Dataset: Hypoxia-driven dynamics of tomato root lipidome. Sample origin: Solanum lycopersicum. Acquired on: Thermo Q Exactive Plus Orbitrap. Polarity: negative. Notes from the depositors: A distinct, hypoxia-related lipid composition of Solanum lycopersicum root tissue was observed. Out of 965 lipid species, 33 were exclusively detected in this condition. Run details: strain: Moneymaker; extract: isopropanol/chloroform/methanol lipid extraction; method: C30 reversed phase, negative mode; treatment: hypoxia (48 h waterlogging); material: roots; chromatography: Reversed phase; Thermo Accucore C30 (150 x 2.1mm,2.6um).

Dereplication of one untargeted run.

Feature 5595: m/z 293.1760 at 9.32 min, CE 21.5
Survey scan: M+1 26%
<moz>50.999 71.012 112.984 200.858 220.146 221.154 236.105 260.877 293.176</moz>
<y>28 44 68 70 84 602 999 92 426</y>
<assignment>"" "" "" "" "" "C14H21O2-" "C13H16O4-•" "" "C17H25O4- (precursor)"</assignment>
Annotation: Likely formula C17H26O4 ([M-H]-, ion C17H25O4-). Confidence 0.99.
Chance of each structure for C17H26O4 [M-H]-: CC(C)(C)C1=CC(O)(CCC(=O)O)C=C(C(C)(C)C)C1=O 37%; CCOC(=O)C1=CC(O)(C(C)(C)C)C(=O)C(C(C)(C)C)=C1 4%; (3,5-ditert-butyl-4-hydroxyphenyl) 3-hydroxypropanoate, CC(C)(C)c1cc(OC(=O)CCO)cc(C(C)(C)C)c1O 4%; other 55%

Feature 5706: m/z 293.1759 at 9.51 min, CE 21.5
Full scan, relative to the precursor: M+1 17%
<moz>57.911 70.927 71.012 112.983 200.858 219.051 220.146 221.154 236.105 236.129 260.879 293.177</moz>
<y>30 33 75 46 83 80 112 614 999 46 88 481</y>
<assignment>"" "" "" "" "" "" "C14H20O2-•" "C14H21O2-" "C13H16O4-•" "" "" "C17H25O4- (precursor)"</assignment>
Annotation: Likely formula C17H26O4 ([M-H]-, ion C17H25O4-). Confidence 0.99.
Chance of each structure for C17H26O4 [M-H]-: CC(C)(C)C1=CC(O)(CCC(=O)O)C=C(C(C)(C)C)C1=O 37%; CCOC(=O)C1=CC(O)(C(C)(C)C)C(=O)C(C(C)(C)C)=C1 4%; (3,5-ditert-butyl-4-hydroxyphenyl) 3-hydroxypropanoate, CC(C)(C)c1cc(OC(=O)CCO)cc(C(C)(C)C)c1O 4%; other 55%

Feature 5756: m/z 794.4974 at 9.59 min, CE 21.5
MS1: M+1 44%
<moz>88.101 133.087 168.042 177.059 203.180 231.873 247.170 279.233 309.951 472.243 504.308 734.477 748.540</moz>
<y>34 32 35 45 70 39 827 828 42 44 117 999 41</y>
<assignment>"" "" "" "" "C15H23-" "" "C16H23O2-" "C18H31O2-" "" "" "C25H47NO7P-" "C41H69NO8P-" ""</assignment>
Annotation: Head-group and chain ions give phosphatidylcholine: PC 16:4_18:2, C42H72NO8P, [M+HCOO]-. Chain lengths come from the fragments; sn-positions and double-bond positions are open.

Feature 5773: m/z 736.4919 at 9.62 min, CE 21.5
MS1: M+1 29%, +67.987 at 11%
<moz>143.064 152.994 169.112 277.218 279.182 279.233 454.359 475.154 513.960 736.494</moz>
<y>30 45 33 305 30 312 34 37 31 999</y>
<assignment>"" "" "" "C18H29O2-" "" "C18H31O2-" "" "" "" "C41H71NO8P- (precursor)"</assignment>
Annotation: Likely formula C41H72NO8P ([M-H]-, ion C41H71NO8P-). Class: Glycerophospholipids. Confidence 0.97.

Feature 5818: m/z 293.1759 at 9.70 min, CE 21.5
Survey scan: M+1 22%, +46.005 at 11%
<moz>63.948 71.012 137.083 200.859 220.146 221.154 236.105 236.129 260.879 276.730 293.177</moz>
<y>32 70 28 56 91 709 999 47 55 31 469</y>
<assignment>"" "" "" "" "" "C14H21O2-" "C13H16O4-•" "" "" "" "C17H25O4- (precursor)"</assignment>
Annotation: Likely formula C17H26O4 ([M-H]-, ion C17H25O4-). Confidence 0.99.
Chance of each structure for C17H26O4 [M-H]-: CC(C)(C)C1=CC(O)(CCC(=O)O)C=C(C(C)(C)C)C1=O 37%; CCOC(=O)C1=CC(O)(C(C)(C)C)C(=O)C(C(C)(C)C)=C1 4%; (3,5-ditert-butyl-4-hydroxyphenyl) 3-hydroxypropanoate, CC(C)(C)c1cc(OC(=O)CCO)cc(C(C)(C)C)c1O 4%; other 55%

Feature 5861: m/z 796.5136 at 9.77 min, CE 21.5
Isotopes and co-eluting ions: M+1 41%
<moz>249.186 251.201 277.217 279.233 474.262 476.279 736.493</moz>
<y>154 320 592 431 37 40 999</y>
<assignment>"C16H25O2-" "C16H27O2-" "C18H29O2-" "C18H31O2-" "" "" "C41H71NO8P-"</assignment>
Annotation: Lipid: PC 34:5 (C42H74NO8P, [M+HCOO]-).

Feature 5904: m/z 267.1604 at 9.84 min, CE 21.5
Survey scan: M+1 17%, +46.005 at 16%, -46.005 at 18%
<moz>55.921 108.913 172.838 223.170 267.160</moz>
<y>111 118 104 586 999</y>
<assignment>"" "" "" "C14H23O2-" "C15H23O4- (precursor)"</assignment>
Annotation: Composition C15H23O4-; not identified further. Confidence 0.92.

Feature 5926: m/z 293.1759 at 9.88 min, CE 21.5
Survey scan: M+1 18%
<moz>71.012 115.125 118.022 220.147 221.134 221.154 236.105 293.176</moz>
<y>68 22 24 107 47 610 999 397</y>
<assignment>"" "" "" "C14H20O2-•" "C17H17-" "C14H21O2-" "C13H16O4-•" "C17H25O4- (precursor)"</assignment>
Annotation: Composition C17H25O4-; not identified further. Confidence 1.00.
